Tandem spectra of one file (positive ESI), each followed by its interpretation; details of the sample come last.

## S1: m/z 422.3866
Masse 319.2857 Int. 1000 = C18H39O4+
Masse 422.3828 Int. 313 = precursor
Masse 405.3542 Int. 254
Masse 151.0962 Int. 150 = C6H15O4+
Masse 89.0604 Int. 124
Masse 133.0871 Int. 60
Masse 321.2072 Int. 56
Masse 57.0798 Int. 34
Masse 321.2338 Int. 34
Masse 301.2663 Int. 33
Masse 71.0886 Int. 32
Masse 85.1042 Int. 24
-> Ion C23H52NO5+, likely [M+NH4]+ of C23H48O5; structure open. Class: Organooxygen compounds. Confidence 0.97. RT 2.8 min.

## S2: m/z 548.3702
Masse 548.3732 Int. 1000 = precursor
Masse 184.0729 Int. 230 = C5H15NO4P+
Masse 489.2371 Int. 210
Masse 104.1078 Int. 100 = C5H14NO+
Masse 530.3618 Int. 94 = C28H53NO6P+
Masse 492.2775 Int. 53
Masse 407.3225 Int. 21
Masse 546.6342 Int. 19
Masse 505.2942 Int. 15
Masse 433.1992 Int. 13
Masse 86.0977 Int. 11
Masse 365.3121 Int. 9
Masse 546.5688 Int. 8
Masse 166.0618 Int. 8
Masse 309.2114 Int. 7
Masse 433.2353 Int. 7
Masse 546.5973 Int. 6
Masse 530.4146 Int. 6
Masse 95.0841 Int. 5
-> lysophosphatidylcholine; LPC 20:2; C28H54NO7P; [M+H]+. Double-bond position and branching are not determined. RT 2.0 min.

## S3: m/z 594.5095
Masse 559.4760 Int. 1000 = C36H63O4+
Masse 577.4819 Int. 583 = C36H65O5+
Masse 405.3727 Int. 126 = C27H49O2+
Masse 305.2514 Int. 122
Masse 541.4627 Int. 105 = C36H61O3+
Masse 279.2327 Int. 96 = C18H31O2+
Masse 531.4774 Int. 92 = C35H63O3+
Masse 576.4703 Int. 90
Masse 576.4926 Int. 84
Masse 435.3453 Int. 73 = C27H47O4+
Masse 449.3589 Int. 64
Masse 307.2574 Int. 61
Masse 391.3523 Int. 59
Masse 219.1739 Int. 59 = C15H23O+
Masse 477.3938 Int. 55 = C30H53O4+
Masse 419.3976 Int. 51
Masse 505.4327 Int. 51
Masse 548.4588 Int. 47
Masse 523.4617 Int. 46
Masse 307.2649 Int. 44 = C20H35O2+
Masse 278.2269 Int. 42
Masse 265.2180 Int. 41 = C17H29O2+
Masse 523.4359 Int. 34
Masse 171.1041 Int. 33
Masse 463.3747 Int. 32
Masse 425.3478 Int. 31
Masse 403.3522 Int. 30
Masse 385.3137 Int. 29
Masse 263.2375 Int. 24
Masse 145.1008 Int. 24
Masse 446.4017 Int. 21
Masse 404.3598 Int. 20
Masse 400.2291 Int. 20
-> Ion C36H68NO5+, likely [M+NH4]+ of C36H64O5; structure open. Confidence 0.83. RT 3.5 min.

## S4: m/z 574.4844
Masse 557.4557 Int. 1000 = C36H61O4+
Masse 277.2157 Int. 244 = C18H29O2+
Masse 279.2319 Int. 169 = C18H31O2+
Masse 539.4468 Int. 166 = C36H59O3+
Masse 521.4416 Int. 143 = C32H59NO4+•
Masse 473.3710 Int. 120
Masse 195.0361 Int. 94
Masse 251.1999 Int. 73 = C16H27O2+
Masse 95.0875 Int. 41
Masse 196.0423 Int. 39
Masse 556.4709 Int. 39
Masse 135.1161 Int. 36
Masse 415.3521 Int. 33
Masse 263.1985 Int. 33
Masse 161.1329 Int. 31
Masse 515.3077 Int. 30
Masse 295.2241 Int. 28
Masse 437.3461 Int. 28
Masse 305.2484 Int. 27
Masse 556.4495 Int. 27
Masse 465.3732 Int. 26
Masse 121.1009 Int. 25
Masse 572.6584 Int. 24
Masse 149.1318 Int. 22
Masse 455.3552 Int. 22
Masse 175.1513 Int. 22
Masse 433.3293 Int. 21
Masse 119.0849 Int. 21
Masse 277.2417 Int. 20
Masse 81.0719 Int. 20
-> Ion formula C36H64NO4+; adduct and structure open. Confidence 0.99. RT 3.5 min.

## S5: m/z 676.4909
Masse 676.4951 Int. 1000 = precursor
Masse 509.1851 Int. 742
Masse 453.1232 Int. 437
Masse 184.0733 Int. 406 = C5H15NO4P+
Masse 621.3167 Int. 319
Masse 223.0520 Int. 240 = C11H12O3P+
Masse 565.2482 Int. 217
Masse 279.1146 Int. 130 = C15H20O3P+
Masse 271.2087 Int. 100
Masse 616.1781 Int. 98
Masse 335.1768 Int. 96 = C19H28O3P+
Masse 397.0602 Int. 88
Masse 433.1543 Int. 71
Masse 205.0437 Int. 45
Masse 215.1400 Int. 42
Masse 297.1246 Int. 36 = C15H22O4P+
Masse 159.0804 Int. 33 = C11H11O+
Masse 241.0595 Int. 29
Masse 509.2203 Int. 27
Masse 659.3256 Int. 25
Masse 185.0866 Int. 23
Masse 397.0795 Int. 19
Masse 243.1708 Int. 18
Masse 213.1635 Int. 17
Masse 281.1252 Int. 16
-> phosphatidylcholine; PC 28:1; C36H70NO8P; [M+H]+. RT 4.6 min.

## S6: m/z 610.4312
Masse 610.4316 Int. 1000 = precursor
Masse 417.3723 Int. 871 = C28H49O2+
Masse 151.0750 Int. 505 = C9H11O2+
Masse 557.3837 Int. 243 = C34H53O6+
Masse 482.3720 Int. 137 = C24H52NO8+
Masse 441.3682 Int. 56
Masse 593.4116 Int. 46
Masse 175.0755 Int. 45 = C11H11O2+
Masse 513.3914 Int. 39
-> Ion C34H60NO8+, likely [M+NH4]+ of C34H56O8; structure open. Class: Prenol lipids. Confidence 1.00. RT 3.0 min.
Structure candidates for C34H56O8 [M+NH4]+, most likely first: Cc1c(OC2OC(C(=O)O)C(O)C(O)C2O)cc2c(c1C)OC(C)(CCCC(C)CCCC(C)CCCC(C)C)CC2 (in silico): 19%; other: 81%

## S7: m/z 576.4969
Masse 559.4711 Int. 1000 = C36H63O4+
Masse 576.4956 Int. 804 = precursor
Masse 279.2332 Int. 606 = C18H31O2+
Masse 541.4670 Int. 223
Masse 523.4542 Int. 112 = C36H59O2+
Masse 223.1682 Int. 50
Masse 447.3400 Int. 47
Masse 397.3173 Int. 44
Masse 137.1340 Int. 42
Masse 558.4488 Int. 35
Masse 293.2505 Int. 34
Masse 95.0876 Int. 30
Masse 574.6589 Int. 29
Masse 121.1017 Int. 27
Masse 261.2222 Int. 24
Masse 305.2520 Int. 24
Masse 319.2604 Int. 23
Masse 81.0711 Int. 21
-> Ion C36H66NO4+, likely [M+NH4]+ of C36H62O4; structure open. Confidence 0.96. RT 3.9 min.

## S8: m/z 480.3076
Masse 339.2907 Int. 1000 = C21H39O3+
Masse 480.3094 Int. 905 = precursor
Masse 462.3002 Int. 107 = C23H45NO6P+
Masse 308.2961 Int. 67 = C20H38NO+
Masse 439.1783 Int. 61
Masse 438.1777 Int. 55
Masse 462.3213 Int. 38
Masse 339.3222 Int. 32
Masse 195.0315 Int. 29
Masse 297.0850 Int. 20
-> [M+H]+ of LPE 18:1, C23H46NO7P (rule-based lipid annotation). RT 1.8 min.

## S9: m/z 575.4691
Masse 575.4672 Int. 1000 = precursor
Masse 557.4555 Int. 552 = C36H61O4+
Masse 403.3580 Int. 138 = C27H47O2+
Masse 389.3411 Int. 100 = C26H45O2+
Masse 539.4446 Int. 95 = C36H59O3+
Masse 461.3629 Int. 74 = C29H49O4+
Masse 521.4386 Int. 49 = C36H57O2+
Masse 475.3805 Int. 47 = C30H51O4+
Masse 279.2318 Int. 37 = C18H31O2+
Masse 291.2332 Int. 29 = C19H31O2+
Masse 387.3623 Int. 27 = C27H47O+
Masse 441.3735 Int. 22
Masse 433.1534 Int. 20
Masse 425.3408 Int. 20
Masse 377.0934 Int. 19
Masse 443.3543 Int. 19
Masse 371.3333 Int. 15
Masse 573.6597 Int. 15
Masse 459.3844 Int. 14
Masse 407.3325 Int. 14
Masse 171.1009 Int. 13
Masse 377.2773 Int. 13
Masse 277.2170 Int. 13
-> Level 4: C36H63O5+. RT 2.8 min.

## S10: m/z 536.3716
Masse 536.3723 Int. 1000 = precursor
Masse 435.1597 Int. 231
Masse 184.0724 Int. 174 = C9H12O4+•
Masse 439.1594 Int. 114
Masse 104.1079 Int. 58 = C5H14NO+
Masse 434.1538 Int. 51
Masse 518.3536 Int. 51
Masse 378.0968 Int. 43
Masse 491.2258 Int. 42
Masse 519.4005 Int. 39
Masse 379.0964 Int. 38
Masse 495.2278 Int. 32
Masse 125.0006 Int. 29 = C2H6O4P+
Masse 518.3738 Int. 29
Masse 434.1729 Int. 26
Masse 433.1564 Int. 24
Masse 478.1907 Int. 23
Masse 503.1013 Int. 22
Masse 459.2875 Int. 21 = C24H44O6P+
Masse 433.1721 Int. 18
Masse 166.0639 Int. 15 = C5H13NO3P+
Masse 415.0301 Int. 13
Masse 277.2119 Int. 13
Masse 476.3908 Int. 12
Masse 353.3161 Int. 12
Masse 518.3932 Int. 11
Masse 86.0949 Int. 10
Masse 460.1946 Int. 10
Masse 370.0211 Int. 9
Masse 434.1824 Int. 9
Masse 281.0522 Int. 8
Masse 478.2102 Int. 8
Masse 241.2085 Int. 8
Masse 240.1034 Int. 8
Masse 519.4236 Int. 7
Masse 195.0380 Int. 7
-> lysophosphatidylcholine; LPC 19:1; C27H54NO7P; [M+H]+. Double-bond position and branching are not determined. RT 2.1 min.

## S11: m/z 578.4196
Masse 578.4209 Int. 1000 = precursor
Masse 560.4791 Int. 251
Masse 184.0725 Int. 219 = C5H15NO4P+
Masse 321.2755 Int. 33
Masse 279.2280 Int. 31
Masse 195.0368 Int. 30
Masse 406.3752 Int. 29
Masse 436.3521 Int. 29
Masse 104.1076 Int. 24 = C5H14NO+
Masse 560.4062 Int. 22 = C30H59NO6P+
Masse 518.2659 Int. 21
Masse 196.0329 Int. 13
Masse 420.3936 Int. 9
-> [M+H]+ of LPC 22:1, C30H60NO7P (rule-based lipid annotation). The chain is known only by its carbons and double bonds. RT 3.4 min.

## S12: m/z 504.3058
Masse 504.3072 Int. 1000 = precursor
Masse 363.2871 Int. 489
Masse 486.2958 Int. 205 = C25H45NO6P+
Masse 332.3020 Int. 45
Masse 121.1020 Int. 34 = C9H13+
Masse 55.0636 Int. 18
Masse 345.2717 Int. 12
-> Lipid: LPE 20:3 (C25H46NO7P, [M+H]+). Double-bond position and branching are not determined. RT 1.6 min.

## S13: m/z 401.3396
Masse 401.3421 Int. 1000 = precursor
Masse 383.3324 Int. 217 = C27H43O+
Masse 365.3215 Int. 72 = C27H41+
Masse 341.0903 Int. 36
Masse 271.2090 Int. 31
Masse 177.1256 Int. 29
Masse 289.0679 Int. 22
Masse 125.0652 Int. 20
Masse 257.1910 Int. 20 = C18H25O+
Masse 121.1011 Int. 19 = C9H13+
Masse 213.1687 Int. 19
Masse 149.0958 Int. 18 = C10H13O+
Masse 97.0656 Int. 16 = C6H9O+
Masse 171.1186 Int. 15
Masse 81.0698 Int. 14 = C6H9+
Masse 121.0659 Int. 13 = C8H9O+
Masse 161.1333 Int. 13 = C12H17+
Masse 207.2088 Int. 12
Masse 159.1175 Int. 12 = C12H15+
Masse 175.1112 Int. 11 = C12H15O+
Masse 95.0863 Int. 11 = C7H11+
Masse 133.1023 Int. 11 = C10H13+
Masse 195.0352 Int. 9
Masse 149.1321 Int. 9 = C11H17+
Masse 215.1396 Int. 9
Masse 211.1465 Int. 9
Masse 135.1146 Int. 9
Masse 384.2010 Int. 8
Masse 147.1177 Int. 8
Masse 119.0874 Int. 8
Masse 253.1964 Int. 8
Masse 135.0826 Int. 8
Masse 157.0999 Int. 8
Masse 225.1637 Int. 8
Masse 163.1106 Int. 8
Masse 79.0600 Int. 8
-> Best ion formula, uncertain: C27H45O2+. Class: Steroids and steroid derivatives. Confidence 0.90. RT 3.7 min.

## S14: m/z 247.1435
Masse 188.0702 Int. 1000 = C11H10NO2+
Masse 146.0599 Int. 761 = C9H8NO+
Masse 118.0655 Int. 486 = C8H8N+
Masse 247.1436 Int. 374 = precursor
Masse 144.0803 Int. 196 = C10H10N+
Masse 82.9470 Int. 114
Masse 60.0838 Int. 109
Masse 143.0728 Int. 107 = C10H9N+•
Masse 104.9946 Int. 104
Masse 170.0621 Int. 91
Masse 115.0543 Int. 85 = C9H7+
Masse 142.0666 Int. 66
Masse 186.9951 Int. 56
Masse 91.0560 Int. 37
Masse 117.0577 Int. 37
Masse 164.9507 Int. 35
-> Ion formula C14H19N2O2+; adduct and structure open. Class: Carboxylic acids and derivatives. Confidence 1.00. RT 0.4 min.

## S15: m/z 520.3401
Masse 520.3409 Int. 1000 = precursor
Masse 184.0741 Int. 579 = C5H15NO4P+
Masse 502.3304 Int. 272 = C26H49NO6P+
Masse 104.1087 Int. 149
Masse 125.0004 Int. 45 = C2H6O4P+
Masse 518.6945 Int. 40
Masse 337.2748 Int. 35 = C21H37O3+
Masse 86.0985 Int. 32
Masse 258.1100 Int. 22 = C8H21NO6P+
Masse 166.0634 Int. 19
Masse 443.2568 Int. 17 = C23H40O6P+
-> C26H50NO7P, seen as [M+H]+: LPC 18:2. Belongs to lysophosphatidylcholine. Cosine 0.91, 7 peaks. RT 1.4 min.

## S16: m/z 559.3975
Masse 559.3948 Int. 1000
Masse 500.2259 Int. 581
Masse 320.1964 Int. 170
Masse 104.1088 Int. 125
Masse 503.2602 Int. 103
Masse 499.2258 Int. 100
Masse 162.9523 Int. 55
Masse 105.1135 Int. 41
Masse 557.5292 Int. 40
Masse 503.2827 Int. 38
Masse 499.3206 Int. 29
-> No confident match or formula. RT 1.3 min.

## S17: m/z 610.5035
Masse 575.4674 Int. 1000 = C36H63O5+
Masse 557.4550 Int. 573 = C36H61O4+
Masse 593.4787 Int. 572 = C36H65O6+
Masse 610.5063 Int. 251 = precursor
Masse 279.2316 Int. 127 = C18H31O2+
Masse 435.3486 Int. 127 = C27H47O4+
Masse 403.3566 Int. 87 = C27H47O2+
Masse 539.4479 Int. 87 = C36H59O3+
Masse 389.3440 Int. 84 = C26H45O2+
Masse 461.3633 Int. 50
Masse 463.3376 Int. 46
Masse 445.3362 Int. 45
Masse 391.3582 Int. 41 = C26H47O2+
Masse 521.4392 Int. 40
Masse 401.3378 Int. 39
Masse 291.2323 Int. 38
Masse 373.3455 Int. 35
Masse 277.2138 Int. 33
Masse 416.2148 Int. 30
Masse 494.2905 Int. 29
Masse 475.3782 Int. 28
Masse 309.2446 Int. 26
Masse 427.3319 Int. 26
Masse 417.3325 Int. 25
Masse 490.2505 Int. 24
Masse 433.3367 Int. 23
Masse 529.4646 Int. 22
Masse 293.2551 Int. 21
Masse 548.3057 Int. 21
-> Ion C36H68NO6+, likely [M+NH4]+ of C36H64O6; structure open. Confidence 0.97. RT 1.9 min.

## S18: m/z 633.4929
Masse 633.4944 Int. 1000 = precursor
Masse 184.0738 Int. 418 = C5H15NO4P+
Masse 195.0385 Int. 79
Masse 374.0990 Int. 47
Masse 59.0661 Int. 26
Masse 125.0017 Int. 19
Masse 376.1013 Int. 19
Masse 116.9680 Int. 10
Masse 359.0655 Int. 9
-> SM 29:1;O2, C34H69N2O6P, [M+H]+; sphingomyelin by its class-specific fragments. Only the total of carbons and double bonds is known. RT 3.9 min.

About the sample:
Source: Homo sapiens
Material: plasma
Method: QTOF positive mode
Study: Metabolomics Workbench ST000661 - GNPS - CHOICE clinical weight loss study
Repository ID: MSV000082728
